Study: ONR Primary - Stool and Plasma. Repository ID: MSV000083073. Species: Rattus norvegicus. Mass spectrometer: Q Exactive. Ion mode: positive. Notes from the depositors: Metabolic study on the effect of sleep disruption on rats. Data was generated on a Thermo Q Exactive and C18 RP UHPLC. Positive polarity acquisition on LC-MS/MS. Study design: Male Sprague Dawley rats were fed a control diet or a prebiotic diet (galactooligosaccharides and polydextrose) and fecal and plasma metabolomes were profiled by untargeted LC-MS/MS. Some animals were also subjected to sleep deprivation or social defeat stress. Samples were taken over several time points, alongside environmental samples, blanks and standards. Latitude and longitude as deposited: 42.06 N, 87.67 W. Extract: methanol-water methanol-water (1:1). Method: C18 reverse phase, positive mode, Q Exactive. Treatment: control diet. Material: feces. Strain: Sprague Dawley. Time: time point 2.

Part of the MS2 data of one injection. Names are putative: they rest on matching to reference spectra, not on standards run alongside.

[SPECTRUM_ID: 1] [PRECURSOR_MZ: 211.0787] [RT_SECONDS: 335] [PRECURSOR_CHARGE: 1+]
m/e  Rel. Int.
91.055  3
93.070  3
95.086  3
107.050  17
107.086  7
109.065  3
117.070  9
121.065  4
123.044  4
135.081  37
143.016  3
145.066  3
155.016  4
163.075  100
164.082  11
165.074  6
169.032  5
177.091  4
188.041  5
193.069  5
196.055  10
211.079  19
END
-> Composition C11H15O2S+; not identified further. Estimated probability 1.00.
Fragment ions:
  m/z 211.079 C11H15O2S+ precursor
  m/z 193.069 C11H13OS+ (H2O lost)
  m/z 169.032 C8H9O2S+ (C3H6 lost)
  m/z 165.074 C10H13S+ (CH2O2 lost)
  m/z 163.075 C10H11O2+ (CH4S lost)
  m/z 135.081 C9H11O+ (C2H4OS lost)
  m/z 123.044 C7H7O2+ (C4H8S lost)
  m/z 117.070 C9H9+ (C2H6O2S lost)
  m/z 107.086 C8H11+
  m/z 107.050 C7H7O+

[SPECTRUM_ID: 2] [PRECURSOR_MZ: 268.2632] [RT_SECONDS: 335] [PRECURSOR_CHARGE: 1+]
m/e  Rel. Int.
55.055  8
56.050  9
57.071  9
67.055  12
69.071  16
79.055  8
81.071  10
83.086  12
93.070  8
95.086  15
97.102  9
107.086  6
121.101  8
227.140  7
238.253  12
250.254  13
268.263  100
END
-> Composition C17H34NO+; not identified further. Estimated probability 1.00.
Fragment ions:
  m/z 268.263 C17H34NO+ precursor
  m/z 250.254 C17H32N+ (H2O lost)
  m/z 238.253 C16H32N+ (CH2O lost)
  m/z 121.101 C9H13+
  m/z 107.086 C8H11+
  m/z 97.102 C7H13+
  m/z 95.086 C7H11+
  m/z 93.070 C7H9+
  m/z 83.086 C6H11+
  m/z 81.071 C6H9+
  m/z 79.055 C6H7+
  m/z 69.071 C5H9+
  m/z 67.055 C5H7+
  m/z 57.071 C4H9+
  m/z 56.050 C3H6N+
  m/z 55.055 C4H7+

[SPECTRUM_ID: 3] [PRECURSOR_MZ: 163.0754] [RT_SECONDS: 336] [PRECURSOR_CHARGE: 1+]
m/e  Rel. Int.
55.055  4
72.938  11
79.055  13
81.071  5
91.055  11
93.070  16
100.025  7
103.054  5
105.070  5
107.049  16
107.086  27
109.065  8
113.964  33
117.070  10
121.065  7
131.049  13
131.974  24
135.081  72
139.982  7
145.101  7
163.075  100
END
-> Composition C10H11O2+; not identified further. Estimated probability 1.00.
Fragment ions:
  m/z 163.075 C10H11O2+ precursor
  m/z 135.081 C9H11O+ (CO lost)
  m/z 131.049 C9H7O+ (CH4O lost)
  m/z 121.065 C8H9O+ (C2H2O lost)
  m/z 117.070 C9H9+ (CH2O2 lost)
  m/z 109.065 C7H9O+ (C3H2O lost)
  m/z 107.086 C8H11+ (C2O2 lost)
  m/z 107.049 C7H7O+ (C3H4O lost)
  m/z 105.070 C8H9+ (C2H2O2 lost)
  m/z 103.054 C8H7+ (C2H4O2 lost)
  m/z 93.070 C7H9+ (C3H2O2 lost)
  m/z 91.055 C7H7+ (C3H4O2 lost)
  m/z 81.071 C6H9+ (C4H2O2 lost)
  m/z 79.055 C6H7+ (C4H4O2 lost)
  m/z 55.055 C4H7+

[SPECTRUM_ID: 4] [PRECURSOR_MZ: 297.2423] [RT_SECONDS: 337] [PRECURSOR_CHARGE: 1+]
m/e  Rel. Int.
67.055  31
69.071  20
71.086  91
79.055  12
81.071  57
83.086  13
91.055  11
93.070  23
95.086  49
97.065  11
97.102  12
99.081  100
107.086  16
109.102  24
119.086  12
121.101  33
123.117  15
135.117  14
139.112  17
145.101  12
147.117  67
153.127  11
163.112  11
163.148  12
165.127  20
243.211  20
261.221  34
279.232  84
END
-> Composition C18H33O3+; not identified further. Estimated probability 1.00.
Fragment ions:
  m/z 279.232 C18H31O2+ (H2O lost)
  m/z 261.221 C18H29O+ (2 H2O lost)
  m/z 243.211 C18H27+ (3 H2O lost)
  m/z 165.127 C11H17O+
  m/z 163.148 C12H19+
  m/z 163.112 C11H15O+
  m/z 153.127 C10H17O+
  m/z 147.117 C11H15+
  m/z 145.101 C11H13+
  m/z 139.112 C9H15O+
  m/z 135.117 C10H15+
  m/z 123.117 C9H15+
  m/z 121.101 C9H13+
  m/z 119.086 C9H11+
  m/z 109.102 C8H13+
  m/z 107.086 C8H11+
  m/z 99.081 C6H11O+
  m/z 97.102 C7H13+
  m/z 97.065 C6H9O+
  m/z 95.086 C7H11+
  m/z 93.070 C7H9+
  m/z 91.055 C7H7+
  m/z 83.086 C6H11+
  m/z 81.071 C6H9+
  m/z 79.055 C6H7+
  m/z 71.086 C5H11+
  m/z 69.071 C5H9+
  m/z 67.055 C5H7+

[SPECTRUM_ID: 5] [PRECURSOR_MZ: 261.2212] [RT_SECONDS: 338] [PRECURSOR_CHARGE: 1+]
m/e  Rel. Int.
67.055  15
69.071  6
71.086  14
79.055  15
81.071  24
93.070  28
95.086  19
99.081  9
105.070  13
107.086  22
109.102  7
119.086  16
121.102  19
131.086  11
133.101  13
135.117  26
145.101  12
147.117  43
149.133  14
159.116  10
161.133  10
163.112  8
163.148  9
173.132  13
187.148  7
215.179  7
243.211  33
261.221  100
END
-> Composition C18H29O+; not identified further. Likely class: Fatty Acyls. Estimated probability 1.00.
Fragment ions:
  m/z 261.221 C18H29O+ precursor
  m/z 243.211 C18H27+ (H2O lost)
  m/z 187.148 C14H19+ (C4H10O lost)
  m/z 173.132 C13H17+ (C5H12O lost)
  m/z 163.148 C12H19+ (C6H10O lost)
  m/z 163.112 C11H15O+ (C7H14 lost)
  m/z 161.133 C12H17+
  m/z 159.116 C12H15+
  m/z 149.133 C11H17+
  m/z 147.117 C11H15+
  m/z 145.101 C11H13+
  m/z 135.117 C10H15+
  m/z 133.101 C10H13+
  m/z 131.086 C10H11+
  m/z 121.102 C9H13+
  m/z 119.086 C9H11+
  m/z 109.102 C8H13+
  m/z 107.086 C8H11+
  m/z 105.070 C8H9+
  m/z 99.081 C6H11O+
  m/z 95.086 C7H11+
  m/z 93.070 C7H9+
  m/z 81.071 C6H9+
  m/z 79.055 C6H7+
  m/z 71.086 C5H11+
  m/z 69.071 C5H9+
  m/z 67.055 C5H7+

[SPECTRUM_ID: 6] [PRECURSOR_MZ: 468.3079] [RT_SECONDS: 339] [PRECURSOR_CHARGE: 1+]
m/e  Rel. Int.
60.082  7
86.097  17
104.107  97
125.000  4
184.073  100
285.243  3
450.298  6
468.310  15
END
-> lysophosphatidylcholine; LPC 14:0; C22H46NO7P; [M+H]+.
Fragment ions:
  m/z 468.310 C22H47NO7P+ precursor
  m/z 450.298 C22H45NO6P+ (H2O lost)
  m/z 184.073 C5H15NO4P+
  m/z 104.107 C5H14NO+
  m/z 86.097 C5H12N+
  m/z 60.082 C3H10N+

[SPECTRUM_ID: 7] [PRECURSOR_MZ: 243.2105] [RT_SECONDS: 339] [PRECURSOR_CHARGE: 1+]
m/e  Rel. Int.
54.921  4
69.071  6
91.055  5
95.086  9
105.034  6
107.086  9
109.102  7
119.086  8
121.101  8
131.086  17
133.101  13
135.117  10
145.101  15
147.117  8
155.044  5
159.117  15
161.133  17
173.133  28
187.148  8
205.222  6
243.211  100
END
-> Composition C18H27+; not identified further. Estimated probability 1.00.
Fragment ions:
  m/z 243.211 C18H27+ precursor
  m/z 187.148 C14H19+ (C4H8 lost)
  m/z 173.133 C13H17+ (C5H10 lost)
  m/z 161.133 C12H17+ (C6H10 lost)
  m/z 159.117 C12H15+ (C6H12 lost)
  m/z 147.117 C11H15+ (C7H12 lost)
  m/z 145.101 C11H13+ (C7H14 lost)
  m/z 135.117 C10H15+
  m/z 133.101 C10H13+
  m/z 131.086 C10H11+
  m/z 121.101 C9H13+
  m/z 119.086 C9H11+
  m/z 109.102 C8H13+
  m/z 107.086 C8H11+
  m/z 95.086 C7H11+
  m/z 91.055 C7H7+
  m/z 69.071 C5H9+
Ranked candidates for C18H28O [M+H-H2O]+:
  CCC=CCC=CCC=CC=CC(O)CC=CCC (in silico): 0.04
  CCC=CCC=CC=CC(O)CC=CCC=CCC (in silico): 0.03
  CCC=CCC=CCC=CCC=CC=CC(O)CC (in silico): 0.03
  something else: 0.90

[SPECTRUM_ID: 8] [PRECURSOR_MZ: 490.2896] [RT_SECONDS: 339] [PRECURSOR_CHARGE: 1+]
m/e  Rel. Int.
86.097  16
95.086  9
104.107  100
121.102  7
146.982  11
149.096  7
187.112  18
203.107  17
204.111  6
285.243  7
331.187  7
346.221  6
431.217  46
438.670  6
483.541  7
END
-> C22H46NO7P, [M+Na]+: LPC 14:0 or an isomer (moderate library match). The spectrum gives chain length, not branching or attachment site. Compound class: lysophosphatidylcholine.
Fragment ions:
  m/z 431.217 C19H37NaO7P+ (C3H9N lost)
  m/z 285.243 C17H33O3+
  m/z 146.982 C2H5NaO4P+
  m/z 104.107 C5H14NO+
  m/z 86.097 C5H12N+

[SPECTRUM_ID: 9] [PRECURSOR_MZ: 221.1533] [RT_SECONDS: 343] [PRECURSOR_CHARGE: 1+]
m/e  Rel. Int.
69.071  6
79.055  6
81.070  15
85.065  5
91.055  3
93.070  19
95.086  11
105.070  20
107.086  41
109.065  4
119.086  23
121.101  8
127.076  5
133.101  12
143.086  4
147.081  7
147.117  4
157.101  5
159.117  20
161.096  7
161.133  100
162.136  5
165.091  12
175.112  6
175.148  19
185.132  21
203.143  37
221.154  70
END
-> Composition C14H21O2+; not identified further. Estimated probability 1.00.
Fragment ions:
  m/z 221.154 C14H21O2+ precursor
  m/z 203.143 C14H19O+ (H2O lost)
  m/z 185.132 C14H17+ (2 H2O lost)
  m/z 175.148 C13H19+ (CH2O2 lost)
  m/z 175.112 C12H15O+ (C2H6O lost)
  m/z 165.091 C10H13O2+ (C4H8 lost)
  m/z 161.133 C12H17+ (C2H4O2 lost)
  m/z 161.096 C11H13O+ (C3H8O lost)
  m/z 159.117 C12H15+ (C2H6O2 lost)
  m/z 157.101 C12H13+ (C2H8O2 lost)
  m/z 147.117 C11H15+ (C3H6O2 lost)
  m/z 147.081 C10H11O+ (C4H10O lost)
  m/z 143.086 C11H11+ (C3H10O2 lost)
  m/z 133.101 C10H13+ (C4H8O2 lost)
  m/z 127.076 C7H11O2+ (C7H10 lost)
  m/z 121.101 C9H13+
  m/z 119.086 C9H11+
  m/z 109.065 C7H9O+
  m/z 107.086 C8H11+
  m/z 105.070 C8H9+
  m/z 95.086 C7H11+
  m/z 93.070 C7H9+
  m/z 85.065 C5H9O+
  m/z 81.070 C6H9+
  m/z 79.055 C6H7+
  m/z 69.071 C5H9+

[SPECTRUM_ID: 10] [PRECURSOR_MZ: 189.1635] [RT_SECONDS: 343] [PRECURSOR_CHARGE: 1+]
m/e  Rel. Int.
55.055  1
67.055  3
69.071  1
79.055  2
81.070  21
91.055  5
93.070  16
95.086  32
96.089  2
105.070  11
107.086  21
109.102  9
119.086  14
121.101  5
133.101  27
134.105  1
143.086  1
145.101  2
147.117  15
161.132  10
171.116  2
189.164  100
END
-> Composition C14H21+; not identified further. Estimated probability 1.00.
Fragment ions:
  m/z 189.164 C14H21+ precursor
  m/z 161.132 C12H17+ (C2H4 lost)
  m/z 147.117 C11H15+ (C3H6 lost)
  m/z 145.101 C11H13+ (C3H8 lost)
  m/z 133.101 C10H13+ (C4H8 lost)
  m/z 121.101 C9H13+ (C5H8 lost)
  m/z 119.086 C9H11+ (C5H10 lost)
  m/z 109.102 C8H13+ (C6H8 lost)
  m/z 107.086 C8H11+ (C6H10 lost)
  m/z 105.070 C8H9+ (C6H12 lost)
  m/z 95.086 C7H11+ (C7H10 lost)
  m/z 93.070 C7H9+ (C7H12 lost)
  m/z 91.055 C7H7+ (C7H14 lost)
  m/z 81.070 C6H9+
  m/z 79.055 C6H7+
  m/z 69.071 C5H9+
  m/z 67.055 C5H7+
  m/z 55.055 C4H7+

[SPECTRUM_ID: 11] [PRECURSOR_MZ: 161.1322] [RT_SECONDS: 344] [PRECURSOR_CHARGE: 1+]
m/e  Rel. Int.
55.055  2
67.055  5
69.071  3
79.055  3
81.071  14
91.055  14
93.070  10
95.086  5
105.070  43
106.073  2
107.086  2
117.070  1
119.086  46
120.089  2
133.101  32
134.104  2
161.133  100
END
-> Composition C12H17+; not identified further. Estimated probability 0.99.
Fragment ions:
  m/z 161.133 C12H17+ precursor
  m/z 133.101 C10H13+ (C2H4 lost)
  m/z 119.086 C9H11+ (C3H6 lost)
  m/z 107.086 C8H11+ (C4H6 lost)
  m/z 105.070 C8H9+ (C4H8 lost)
  m/z 95.086 C7H11+ (C5H6 lost)
  m/z 93.070 C7H9+ (C5H8 lost)
  m/z 91.055 C7H7+ (C5H10 lost)
  m/z 81.071 C6H9+ (C6H8 lost)
  m/z 79.055 C6H7+ (C6H10 lost)
  m/z 69.071 C5H9+ (C7H8 lost)
  m/z 67.055 C5H7+ (C7H10 lost)

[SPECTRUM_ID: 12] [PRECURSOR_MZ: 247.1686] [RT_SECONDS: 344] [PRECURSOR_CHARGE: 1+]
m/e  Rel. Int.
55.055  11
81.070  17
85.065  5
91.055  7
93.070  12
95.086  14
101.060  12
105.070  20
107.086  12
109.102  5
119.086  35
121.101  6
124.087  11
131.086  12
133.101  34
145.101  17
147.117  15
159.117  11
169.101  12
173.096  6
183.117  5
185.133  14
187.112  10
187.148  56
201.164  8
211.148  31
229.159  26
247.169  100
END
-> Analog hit: 7-methylidene-10-oxo-4-propan-2-ylundec-5-enoic acid | C=C(C=CC(CCC(=O)O)C(C)C)CCC(C)=O | [M+H-H2O]+ | delta +12.0000 | +C. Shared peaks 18, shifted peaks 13. That gives C16H23O2+. The scaffold is a hypothesis.
Fragment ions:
  m/z 247.169 C16H23O2+ precursor
  m/z 229.159 C16H21O+ (H2O lost)
  m/z 211.148 C16H19+ (2 H2O lost)
  m/z 187.148 C14H19+ (C2H4O2 lost)
  m/z 187.112 C13H15O+ (C3H8O lost)
  m/z 185.133 C14H17+ (C2H6O2 lost)
  m/z 173.096 C12H13O+ (C4H10O lost)
  m/z 169.101 C13H13+ (C3H10O2 lost)
  m/z 159.117 C12H15+ (C4H8O2 lost)
  m/z 147.117 C11H15+
  m/z 145.101 C11H13+
  m/z 133.101 C10H13+
  m/z 131.086 C10H11+
  m/z 121.101 C9H13+
  m/z 119.086 C9H11+
  m/z 109.102 C8H13+
  m/z 107.086 C8H11+
  m/z 105.070 C8H9+
  m/z 101.060 C5H9O2+
  m/z 95.086 C7H11+
  m/z 93.070 C7H9+
  m/z 91.055 C7H7+
  m/z 85.065 C5H9O+
  m/z 81.070 C6H9+
  m/z 55.055 C4H7+

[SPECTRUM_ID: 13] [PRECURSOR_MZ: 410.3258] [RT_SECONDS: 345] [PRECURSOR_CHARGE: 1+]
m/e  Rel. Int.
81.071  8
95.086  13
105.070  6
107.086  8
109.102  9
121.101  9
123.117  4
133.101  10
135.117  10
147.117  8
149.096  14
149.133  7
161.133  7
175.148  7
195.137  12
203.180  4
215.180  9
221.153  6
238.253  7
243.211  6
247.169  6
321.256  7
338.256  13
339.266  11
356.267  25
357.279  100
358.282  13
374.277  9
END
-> Formula C24H40O4, ion [M+NH4]+. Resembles ChenoDeoxyCholic acid (CC(CCC(=O)O)C1CCC2C3C(O)CC4CC(O)CCC4(C)C3CCC12C) but not peak for peak; possibly an isomer. Ambiguous: Deoxycholic acid (CC(CCC(=O)O)C1CCC2C3CCC4CC(O)CCC4(C)C3CC(O)C12C) fits too. Compound class: Steroids and steroid derivatives.
Fragment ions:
  m/z 357.279 C24H37O2+ (2 H2O + NH3 lost)
  m/z 221.153 C14H21O2+
  m/z 215.180 C16H23+
  m/z 175.148 C13H19+
  m/z 161.133 C12H17+
  m/z 149.133 C11H17+
  m/z 147.117 C11H15+
  m/z 135.117 C10H15+
  m/z 133.101 C10H13+
  m/z 123.117 C9H15+
  m/z 121.101 C9H13+
  m/z 109.102 C8H13+
  m/z 107.086 C8H11+
  m/z 105.070 C8H9+
  m/z 95.086 C7H11+
  m/z 81.071 C6H9+

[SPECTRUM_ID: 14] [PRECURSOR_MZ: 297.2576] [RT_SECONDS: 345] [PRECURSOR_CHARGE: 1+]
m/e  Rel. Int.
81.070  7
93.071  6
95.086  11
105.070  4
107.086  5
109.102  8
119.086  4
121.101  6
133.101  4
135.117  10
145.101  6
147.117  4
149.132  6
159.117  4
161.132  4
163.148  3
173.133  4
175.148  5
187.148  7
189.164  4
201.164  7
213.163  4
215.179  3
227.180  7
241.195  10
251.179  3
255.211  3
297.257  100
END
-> Composition C22H33+; not identified further. Estimated probability 0.94.
Fragment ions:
  m/z 297.257 C22H33+ precursor
  m/z 255.211 C19H27+ (C3H6 lost)
  m/z 241.195 C18H25+ (C4H8 lost)
  m/z 227.180 C17H23+ (C5H10 lost)
  m/z 213.163 C16H21+ (C6H12 lost)
  m/z 201.164 C15H21+ (C7H12 lost)
  m/z 189.164 C14H21+
  m/z 187.148 C14H19+
  m/z 175.148 C13H19+
  m/z 173.133 C13H17+
  m/z 163.148 C12H19+
  m/z 161.132 C12H17+
  m/z 159.117 C12H15+
  m/z 149.132 C11H17+
  m/z 147.117 C11H15+
  m/z 145.101 C11H13+
  m/z 135.117 C10H15+
  m/z 133.101 C10H13+
  m/z 121.101 C9H13+
  m/z 119.086 C9H11+
  m/z 109.102 C8H13+
  m/z 107.086 C8H11+
  m/z 105.070 C8H9+
  m/z 95.086 C7H11+
  m/z 93.071 C7H9+
  m/z 81.070 C6H9+

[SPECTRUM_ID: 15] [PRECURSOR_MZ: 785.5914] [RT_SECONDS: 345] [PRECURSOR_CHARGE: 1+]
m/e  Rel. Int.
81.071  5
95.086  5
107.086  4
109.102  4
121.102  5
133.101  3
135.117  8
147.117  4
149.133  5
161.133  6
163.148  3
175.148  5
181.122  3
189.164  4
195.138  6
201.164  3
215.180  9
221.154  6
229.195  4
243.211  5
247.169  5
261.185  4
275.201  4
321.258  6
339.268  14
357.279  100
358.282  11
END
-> Composition C48H81O8+; not identified further. Likely class: Steroids and steroid derivatives. Estimated probability 1.00.
Fragment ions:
  m/z 357.279 C24H37O2+
  m/z 339.268 C24H35O+
  m/z 321.258 C24H33+
  m/z 275.201 C18H27O2+
  m/z 247.169 C16H23O2+
  m/z 243.211 C18H27+
  m/z 229.195 C17H25+
  m/z 221.154 C14H21O2+
  m/z 215.180 C16H23+
  m/z 195.138 C12H19O2+
  m/z 175.148 C13H19+
  m/z 161.133 C12H17+
  m/z 149.133 C11H17+
  m/z 135.117 C10H15+
  m/z 121.102 C9H13+
  m/z 109.102 C8H13+
  m/z 107.086 C8H11+
  m/z 95.086 C7H11+
  m/z 81.071 C6H9+
Ranked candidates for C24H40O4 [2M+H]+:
  Deoxycholic acid, CC(CCC(=O)O)C1CCC2C3CCC4CC(O)CCC4(C)C3CC(O)C12C: 0.30
  ChenoDeoxyCholic acid, CC(CCC(=O)O)C1CCC2C3C(O)CC4CC(O)CCC4(C)C3CCC12C: 0.13
  Hyodeoxycholic acid, CC(CCC(=O)O)C1CCC2C3CC(O)C4CC(O)CCC4(C)C3CCC12C: 0.05
  CC(CCC(=O)O)C1CCC2C3CCC4CC(O)CCC4(C)C3C(O)CC12C: 0.04
  1beta,3alpha-Dihydroxy-5beta-cholan-24-oic Acid, CC(CCC(=O)O)C1CCC2C3CCC4CC(O)CC(O)C4(C)C3CCC12C: 0.03
  something else: 0.45

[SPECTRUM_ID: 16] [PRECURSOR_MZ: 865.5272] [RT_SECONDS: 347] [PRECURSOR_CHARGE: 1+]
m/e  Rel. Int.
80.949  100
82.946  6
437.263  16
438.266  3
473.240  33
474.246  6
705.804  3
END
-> No annotation.

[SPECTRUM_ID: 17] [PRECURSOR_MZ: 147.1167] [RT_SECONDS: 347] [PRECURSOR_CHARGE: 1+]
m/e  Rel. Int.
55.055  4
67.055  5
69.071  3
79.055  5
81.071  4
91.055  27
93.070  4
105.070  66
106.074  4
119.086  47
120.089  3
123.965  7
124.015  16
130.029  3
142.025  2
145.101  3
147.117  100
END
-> Composition C11H15+; not identified further. Estimated probability 1.00.
Fragment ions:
  m/z 147.117 C11H15+ precursor
  m/z 119.086 C9H11+ (C2H4 lost)
  m/z 105.070 C8H9+ (C3H6 lost)
  m/z 93.070 C7H9+ (C4H6 lost)
  m/z 91.055 C7H7+ (C4H8 lost)
  m/z 81.071 C6H9+ (C5H6 lost)
  m/z 79.055 C6H7+ (C5H8 lost)
  m/z 69.071 C5H9+ (C6H6 lost)
  m/z 67.055 C5H7+ (C6H8 lost)
  m/z 55.055 C4H7+ (C7H8 lost)

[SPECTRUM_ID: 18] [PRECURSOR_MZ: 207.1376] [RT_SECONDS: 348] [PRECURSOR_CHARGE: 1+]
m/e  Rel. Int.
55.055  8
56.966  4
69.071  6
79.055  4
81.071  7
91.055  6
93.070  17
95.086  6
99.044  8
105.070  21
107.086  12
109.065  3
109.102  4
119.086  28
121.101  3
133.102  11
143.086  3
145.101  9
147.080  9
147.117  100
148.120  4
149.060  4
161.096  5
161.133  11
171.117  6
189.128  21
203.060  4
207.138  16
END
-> Composition C13H19O2+; not identified further. Estimated probability 1.00.
Fragment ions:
  m/z 207.138 C13H19O2+ precursor
  m/z 189.128 C13H17O+ (H2O lost)
  m/z 171.117 C13H15+ (2 H2O lost)
  m/z 161.133 C12H17+ (CH2O2 lost)
  m/z 161.096 C11H13O+ (C2H6O lost)
  m/z 149.060 C9H9O2+ (C4H10 lost)
  m/z 147.117 C11H15+ (C2H4O2 lost)
  m/z 147.080 C10H11O+ (C3H8O lost)
  m/z 145.101 C11H13+ (C2H6O2 lost)
  m/z 133.102 C10H13+ (C3H6O2 lost)
  m/z 119.086 C9H11+ (C4H8O2 lost)
  m/z 109.102 C8H13+ (C5H6O2 lost)
  m/z 107.086 C8H11+
  m/z 105.070 C8H9+
  m/z 99.044 C5H7O2+
  m/z 95.086 C7H11+
  m/z 93.070 C7H9+
  m/z 91.055 C7H7+
  m/z 81.071 C6H9+
  m/z 69.071 C5H9+
  m/z 55.055 C4H7+

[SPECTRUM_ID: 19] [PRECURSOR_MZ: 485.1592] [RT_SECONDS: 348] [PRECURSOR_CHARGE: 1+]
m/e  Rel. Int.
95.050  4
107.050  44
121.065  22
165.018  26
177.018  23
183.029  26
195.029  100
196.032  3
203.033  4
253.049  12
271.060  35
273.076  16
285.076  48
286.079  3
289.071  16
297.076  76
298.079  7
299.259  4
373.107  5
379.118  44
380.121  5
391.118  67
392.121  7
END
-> Likely formula C29H24O7 ([M+H]+, ion C29H25O7+). Likely class: Diarylheptanoids. Estimated probability 1.00.
Fragment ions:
  m/z 391.118 C23H19O6+ (C6H6O lost)
  m/z 379.118 C22H19O6+
  m/z 373.107 C23H17O5+
  m/z 297.076 C17H13O5+
  m/z 289.071 C15H13O6+
  m/z 285.076 C16H13O5+
  m/z 273.076 C15H13O5+
  m/z 271.060 C15H11O5+
  m/z 253.049 C15H9O4+
  m/z 195.029 C9H7O5+
  m/z 183.029 C8H7O5+
  m/z 177.018 C9H5O4+
  m/z 165.018 C8H5O4+
  m/z 121.065 C8H9O+
  m/z 107.050 C7H7O+
  m/z 95.050 C6H7O+

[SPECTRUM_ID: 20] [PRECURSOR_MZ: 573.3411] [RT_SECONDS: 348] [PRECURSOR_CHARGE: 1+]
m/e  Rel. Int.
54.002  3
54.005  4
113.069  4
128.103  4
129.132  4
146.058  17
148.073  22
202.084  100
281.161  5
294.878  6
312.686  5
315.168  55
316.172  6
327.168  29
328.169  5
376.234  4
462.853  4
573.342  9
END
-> Not annotated.

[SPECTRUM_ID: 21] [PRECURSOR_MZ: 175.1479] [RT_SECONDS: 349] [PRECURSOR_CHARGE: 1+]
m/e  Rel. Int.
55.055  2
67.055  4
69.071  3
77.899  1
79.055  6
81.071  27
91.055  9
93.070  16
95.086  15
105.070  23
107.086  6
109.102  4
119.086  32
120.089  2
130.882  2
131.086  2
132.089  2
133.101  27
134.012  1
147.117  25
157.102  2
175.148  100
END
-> Composition C13H19+; not identified further. Estimated probability 1.00.
Fragment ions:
  m/z 175.148 C13H19+ precursor
  m/z 147.117 C11H15+ (C2H4 lost)
  m/z 133.101 C10H13+ (C3H6 lost)
  m/z 131.086 C10H11+ (C3H8 lost)
  m/z 119.086 C9H11+ (C4H8 lost)
  m/z 109.102 C8H13+ (C5H6 lost)
  m/z 107.086 C8H11+ (C5H8 lost)
  m/z 105.070 C8H9+ (C5H10 lost)
  m/z 95.086 C7H11+ (C6H8 lost)
  m/z 93.070 C7H9+ (C6H10 lost)
  m/z 91.055 C7H7+ (C6H12 lost)
  m/z 81.071 C6H9+ (C7H10 lost)
  m/z 79.055 C6H7+ (C7H12 lost)
  m/z 69.071 C5H9+
  m/z 67.055 C5H7+
  m/z 55.055 C4H7+

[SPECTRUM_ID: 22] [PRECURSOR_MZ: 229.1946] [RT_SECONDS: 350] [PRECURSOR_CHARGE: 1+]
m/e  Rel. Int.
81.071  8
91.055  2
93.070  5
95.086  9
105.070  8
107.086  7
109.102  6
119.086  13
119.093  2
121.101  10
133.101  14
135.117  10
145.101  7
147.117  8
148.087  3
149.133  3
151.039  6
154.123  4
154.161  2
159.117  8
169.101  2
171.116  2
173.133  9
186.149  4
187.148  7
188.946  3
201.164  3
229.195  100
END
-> Composition C17H25+; not identified further. Estimated probability 0.99.
Fragment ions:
  m/z 229.195 C17H25+ precursor
  m/z 201.164 C15H21+ (C2H4 lost)
  m/z 187.148 C14H19+ (C3H6 lost)
  m/z 173.133 C13H17+ (C4H8 lost)
  m/z 159.117 C12H15+ (C5H10 lost)
  m/z 149.133 C11H17+ (C6H8 lost)
  m/z 147.117 C11H15+ (C6H10 lost)
  m/z 145.101 C11H13+ (C6H12 lost)
  m/z 135.117 C10H15+ (C7H10 lost)
  m/z 133.101 C10H13+ (C7H12 lost)
  m/z 121.101 C9H13+
  m/z 119.086 C9H11+
  m/z 109.102 C8H13+
  m/z 107.086 C8H11+
  m/z 105.070 C8H9+
  m/z 95.086 C7H11+
  m/z 93.070 C7H9+
  m/z 91.055 C7H7+
  m/z 81.071 C6H9+
